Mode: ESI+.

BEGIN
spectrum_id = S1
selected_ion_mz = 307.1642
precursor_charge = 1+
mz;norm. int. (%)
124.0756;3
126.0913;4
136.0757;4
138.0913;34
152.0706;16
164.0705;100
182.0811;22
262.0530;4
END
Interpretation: The ion is C16H23N2O4+. Eluted at 218 s.
Peak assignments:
  182.0811: C9H12NO3+
  164.0705: C9H10NO2+
  152.0706: C8H10NO2+
  138.0913: C8H12NO+
  126.0913: C7H12NO+

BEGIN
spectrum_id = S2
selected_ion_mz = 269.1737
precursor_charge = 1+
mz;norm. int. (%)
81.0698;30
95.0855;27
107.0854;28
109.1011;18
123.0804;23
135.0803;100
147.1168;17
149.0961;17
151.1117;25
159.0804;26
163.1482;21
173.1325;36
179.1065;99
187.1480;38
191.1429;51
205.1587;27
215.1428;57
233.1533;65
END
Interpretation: The ion is C15H25O4+. Eluted at 215 s.
Peak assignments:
  233.1533: C15H21O2+ (loss of 2 H2O)
  215.1428: C15H19O+ (loss of 3 H2O)
  205.1587: C14H21O+ (loss of CH2O2 + H2O)
  191.1429: C13H19O+ (loss of C2H6O3)
  187.1480: C14H19+ (loss of CH6O4)
  179.1065: C11H15O2+ (loss of C4H10O2)
  173.1325: C13H17+ (loss of C2H8O4)
  163.1482: C12H19+
  151.1117: C10H15O+
  149.0961: C10H13O+
  147.1168: C11H15+
  135.0803: C9H11O+
  123.0804: C8H11O+
  109.1011: C8H13+
  107.0854: C8H11+
  95.0855: C7H11+
  81.0698: C6H9+

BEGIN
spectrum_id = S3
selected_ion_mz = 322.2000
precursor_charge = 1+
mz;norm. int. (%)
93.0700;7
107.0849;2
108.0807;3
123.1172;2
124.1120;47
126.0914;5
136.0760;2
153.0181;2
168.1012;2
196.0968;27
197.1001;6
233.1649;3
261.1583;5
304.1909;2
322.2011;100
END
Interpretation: Likely formula C18H27NO4 ([M+H]+, ion C18H28NO4+). Eluted at 222 s.
Peak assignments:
  322.2011: C18H28NO4+ (precursor)
  304.1909: C18H26NO3+ (loss of H2O)
  196.0968: C10H14NO3+
  153.0181: C7H5O4+
  126.0914: C7H12NO+
  124.1120: C8H14N+
  108.0807: C7H10N+
  93.0700: C7H9+

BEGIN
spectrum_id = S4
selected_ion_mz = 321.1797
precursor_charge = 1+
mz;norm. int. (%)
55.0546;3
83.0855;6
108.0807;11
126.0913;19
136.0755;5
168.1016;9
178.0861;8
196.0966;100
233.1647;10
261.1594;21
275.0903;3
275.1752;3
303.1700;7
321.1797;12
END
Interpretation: Ion formula probably C17H25N2O4+. Eluted at 218 s.
Peak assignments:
  321.1797: C17H25N2O4+ (precursor)
  303.1700: C17H23N2O3+ (loss of H2O)
  261.1594: C15H21N2O2+ (loss of C2H4O2)
  233.1647: C14H21N2O+ (loss of C3H4O3)
  196.0966: C10H14NO3+
  178.0861: C10H12NO2+
  168.1016: C9H14NO2+
  136.0755: C8H10NO+
  126.0913: C7H12NO+
  108.0807: C7H10N+
  83.0855: C6H11+

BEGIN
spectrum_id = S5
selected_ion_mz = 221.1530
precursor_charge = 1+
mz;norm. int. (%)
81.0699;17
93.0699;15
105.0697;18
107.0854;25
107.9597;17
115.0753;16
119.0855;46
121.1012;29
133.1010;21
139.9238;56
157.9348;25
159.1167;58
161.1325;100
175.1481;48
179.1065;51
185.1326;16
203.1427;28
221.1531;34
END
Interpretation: The ion is C14H21O2+. Eluted at 217 s.
Peak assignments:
  221.1531: C14H21O2+ (precursor)
  203.1427: C14H19O+ (loss of H2O)
  185.1326: C14H17+ (loss of 2 H2O)
  179.1065: C11H15O2+ (loss of C3H6)
  175.1481: C13H19+ (loss of CH2O2)
  161.1325: C12H17+ (loss of C2H4O2)
  159.1167: C12H15+ (loss of C2H6O2)
  133.1010: C10H13+ (loss of C4H8O2)
  121.1012: C9H13+
  119.0855: C9H11+
  115.0753: C6H11O2+
  107.0854: C8H11+
  105.0697: C8H9+
  93.0699: C7H9+
  81.0699: C6H9+

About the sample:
Source: Mandrillus sphinx
Acquired on: Q Exactive
Method: LC-MS/MS, Q Exactive, DDA
Extract: 50% methanol
Material: feces
Study: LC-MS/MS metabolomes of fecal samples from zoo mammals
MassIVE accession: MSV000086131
